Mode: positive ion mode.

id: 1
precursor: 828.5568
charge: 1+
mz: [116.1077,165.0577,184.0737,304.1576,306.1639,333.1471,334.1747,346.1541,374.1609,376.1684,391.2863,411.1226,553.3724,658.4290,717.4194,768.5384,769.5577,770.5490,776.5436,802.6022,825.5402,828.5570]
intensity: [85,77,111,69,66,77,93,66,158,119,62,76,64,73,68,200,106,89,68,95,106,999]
label: ["C6H14NO+",null,"C5H15NO4P+",null,null,null,null,null,null,null,"C24H39O4+",null,null,null,null,null,null,"C46H77NO6P+ (C2H2O2 lost)",null,null,null,"C48H79NO8P+ (precursor)"]
Result: Fragments are those of a phosphatidylcholine. Mass fits PC 40:9, C48H78NO8P, as [M+H]+. It comes off at 686 s.

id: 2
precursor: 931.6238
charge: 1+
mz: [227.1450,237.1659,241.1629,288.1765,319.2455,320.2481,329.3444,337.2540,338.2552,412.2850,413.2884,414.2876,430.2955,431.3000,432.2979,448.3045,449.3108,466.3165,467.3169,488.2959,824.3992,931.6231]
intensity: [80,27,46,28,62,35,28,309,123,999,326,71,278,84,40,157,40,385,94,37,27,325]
label: ["C16H19O+",null,null,null,null,null,null,"C24H33O+",null,"C26H38NO3+",null,null,"C26H40NO4+",null,null,null,null,"C26H44NO6+",null,null,null,"C52H87N2O12+ (precursor)"]
Result: The ion is C52H87N2O12+. Class: Steroids and steroid derivatives. Estimated probability 1.00. It comes off at 336 s.

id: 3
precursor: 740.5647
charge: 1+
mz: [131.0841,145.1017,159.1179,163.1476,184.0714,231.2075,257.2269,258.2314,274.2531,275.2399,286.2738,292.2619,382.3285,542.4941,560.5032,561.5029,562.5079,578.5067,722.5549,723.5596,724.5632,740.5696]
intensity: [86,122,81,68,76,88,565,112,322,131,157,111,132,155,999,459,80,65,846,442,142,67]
label: [null,"C11H13+","C12H15+","C12H19+",null,null,"C19H29+",null,"C19H32N+",null,"C17H36NO2+","C19H34NO+",null,"C36H64NO2+","C36H66NO3+","C40H65O+",null,null,"C42H76NO8+ (H2O lost)",null,null,"C42H78NO9+ (precursor)"]
Result: Ion C42H78NO9+, likely [M+H]+ of C42H77NO9; structure open. Class: Sphingolipids. Estimated probability 0.98. It comes off at 659 s.

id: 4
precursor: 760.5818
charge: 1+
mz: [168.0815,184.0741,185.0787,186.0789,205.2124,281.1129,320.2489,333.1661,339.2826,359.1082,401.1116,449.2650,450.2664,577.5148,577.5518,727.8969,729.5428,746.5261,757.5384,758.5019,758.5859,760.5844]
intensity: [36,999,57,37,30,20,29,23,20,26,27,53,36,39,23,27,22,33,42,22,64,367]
label: [null,"C5H15NO4P+",null,null,null,null,null,null,null,null,null,"C22H42O7P+",null,null,null,null,null,null,null,null,null,"C42H83NO8P+ (precursor)"]
Result: PC 34:1, C42H82NO8P, [M+H]+; phosphatidylcholine by its class-specific fragments. It comes off at 596 s.

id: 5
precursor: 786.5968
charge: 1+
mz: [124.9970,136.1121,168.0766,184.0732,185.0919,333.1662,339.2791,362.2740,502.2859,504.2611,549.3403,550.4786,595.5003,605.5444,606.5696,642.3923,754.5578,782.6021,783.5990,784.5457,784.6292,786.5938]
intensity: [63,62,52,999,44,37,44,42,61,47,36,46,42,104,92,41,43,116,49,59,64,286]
label: [null,"C9H14N+",null,"C5H15NO4P+",null,null,null,null,null,null,null,null,null,null,null,null,null,null,null,null,null,"C44H85NO8P+ (precursor)"]
Result: [M+H]+ of PC 36:2, C44H84NO8P (rule-based lipid annotation). It comes off at 599 s.

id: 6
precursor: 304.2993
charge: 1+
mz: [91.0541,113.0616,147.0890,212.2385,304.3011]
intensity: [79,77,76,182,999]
label: ["C7H7+",null,null,"C14H30N+ (C7H8 lost)","C21H38N+ (precursor)"]
Result: The ion is C21H38N+. Class: Benzene and substituted derivatives. Estimated probability 1.00. It comes off at 713 s.

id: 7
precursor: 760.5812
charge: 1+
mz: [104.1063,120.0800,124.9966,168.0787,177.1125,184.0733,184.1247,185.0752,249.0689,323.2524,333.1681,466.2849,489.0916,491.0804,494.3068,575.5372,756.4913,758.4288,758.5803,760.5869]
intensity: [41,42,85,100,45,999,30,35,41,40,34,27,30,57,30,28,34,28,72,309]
label: ["C5H14NO+","C8H10N+",null,"C5H15NO3P+",null,"C5H15NO4P+",null,null,null,null,null,null,null,null,null,null,null,null,null,"C42H83NO8P+ (precursor)"]
Result: Lipid: PC 34:1 (C42H82NO8P, [M+H]+). Sum composition; the individual chains are not resolved. It comes off at 566 s.

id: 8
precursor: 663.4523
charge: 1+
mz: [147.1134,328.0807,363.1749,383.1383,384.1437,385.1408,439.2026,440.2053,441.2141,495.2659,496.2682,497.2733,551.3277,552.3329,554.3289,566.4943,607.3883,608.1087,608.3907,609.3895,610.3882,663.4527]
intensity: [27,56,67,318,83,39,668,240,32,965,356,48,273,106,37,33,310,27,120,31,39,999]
label: [null,null,null,"C22H24O4P+",null,null,"C26H32O4P+",null,null,"C30H40O4P+",null,null,"C34H48O4P+",null,null,null,"C38H56O4P+ (C4H8 lost)",null,null,null,null,"C42H64O4P+ (precursor)"]
Result: Putatively Tris(2,4-di-tert-butylphenyl)phosphate (C42H63O4P, [M+H]+): CC(C)(C)c1ccc(OP(=O)(Oc2ccc(C(C)(C)C)cc2C(C)(C)C)Oc2ccc(C(C)(C)C)cc2C(C)(C)C)c(C(C)(C)C)c1 A positional isomer or stereoisomer could give the same spectrum. Belongs to Organic acids and derivatives / Organic phosphoric acids and derivatives. It comes off at 762 s.

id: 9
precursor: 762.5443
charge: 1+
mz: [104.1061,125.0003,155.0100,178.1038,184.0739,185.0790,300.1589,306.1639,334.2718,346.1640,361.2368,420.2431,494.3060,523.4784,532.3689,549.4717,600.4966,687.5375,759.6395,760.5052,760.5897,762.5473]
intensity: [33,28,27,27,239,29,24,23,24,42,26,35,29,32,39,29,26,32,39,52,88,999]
label: ["C5H14NO+","C2H6O4P+","C3H8O5P+",null,"C5H15NO4P+",null,null,null,null,null,"C22H33O4+",null,"C27H45NO5P+",null,null,null,null,null,null,null,null,"C44H77NO7P+ (precursor)"]
Result: ether phosphatidylcholine; PC O-36:7; C44H76NO7P; [M+H]+. It comes off at 658 s.

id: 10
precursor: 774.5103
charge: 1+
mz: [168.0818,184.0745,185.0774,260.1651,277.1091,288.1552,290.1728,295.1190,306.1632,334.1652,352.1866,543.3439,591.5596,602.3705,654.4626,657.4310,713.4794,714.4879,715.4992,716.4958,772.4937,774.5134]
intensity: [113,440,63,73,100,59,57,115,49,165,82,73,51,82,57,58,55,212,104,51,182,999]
label: ["C12H10N+",null,null,"C16H22NO2+","C15H17O5+","C10H27NO6P+",null,null,null,null,"C15H31NO6P+","C29H52O7P+",null,null,"C40H65NO4P+","C39H62O6P+",null,"C42H69NO6P+ (C2H4O2 lost)",null,null,null,"C44H73NO8P+ (precursor)"]
Result: phosphatidylcholine; PC 36:8; C44H72NO8P; [M+H]+. It comes off at 649 s.

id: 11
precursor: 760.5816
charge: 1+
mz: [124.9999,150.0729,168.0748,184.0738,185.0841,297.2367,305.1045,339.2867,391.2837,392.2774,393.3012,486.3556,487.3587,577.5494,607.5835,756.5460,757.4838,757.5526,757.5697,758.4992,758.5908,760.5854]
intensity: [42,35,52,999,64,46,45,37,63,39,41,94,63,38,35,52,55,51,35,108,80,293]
label: ["C2H6O4P+",null,null,"C5H15NO4P+",null,null,null,null,"C24H39O4+",null,"C24H41O4+","C23H53NO7P+","C27H52O5P+",null,null,null,null,null,null,null,null,"C42H83NO8P+ (precursor)"]
Result: PC 34:1, C42H82NO8P, [M+H]+; phosphatidylcholine by its class-specific fragments. It comes off at 631 s.

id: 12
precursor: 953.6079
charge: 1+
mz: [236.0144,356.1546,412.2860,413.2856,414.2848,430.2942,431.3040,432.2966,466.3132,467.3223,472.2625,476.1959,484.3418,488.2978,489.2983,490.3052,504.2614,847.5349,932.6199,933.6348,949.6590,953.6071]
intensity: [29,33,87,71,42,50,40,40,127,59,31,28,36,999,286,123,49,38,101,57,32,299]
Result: The ion is C52H86N2NaO12+. Class: Steroids and steroid derivatives. Estimated probability 1.00. It comes off at 339 s.

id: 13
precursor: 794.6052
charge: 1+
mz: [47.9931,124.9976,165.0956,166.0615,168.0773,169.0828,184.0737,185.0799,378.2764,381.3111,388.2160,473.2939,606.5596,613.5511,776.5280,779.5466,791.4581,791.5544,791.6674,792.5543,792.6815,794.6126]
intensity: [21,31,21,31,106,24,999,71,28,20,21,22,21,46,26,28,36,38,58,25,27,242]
label: [null,null,null,null,null,null,"C5H15NO4P+",null,null,null,null,null,null,null,null,null,null,null,null,null,null,"C46H85NO7P+ (precursor)"]
Result: ether phosphatidylcholine; PC O-38:5; C46H84NO7P; [M+H]+. Sum composition; the individual chains are not resolved. It comes off at 610 s.

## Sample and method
Source: Tunicata
Acquired on: Bruker Maxis qTOF
Preparation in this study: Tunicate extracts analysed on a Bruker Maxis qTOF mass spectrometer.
Sample: method: Bruker Maxis qTOF; material: tunicate extract; setting: South Africa marine collection
Project: South African Tunicate Collection
Repository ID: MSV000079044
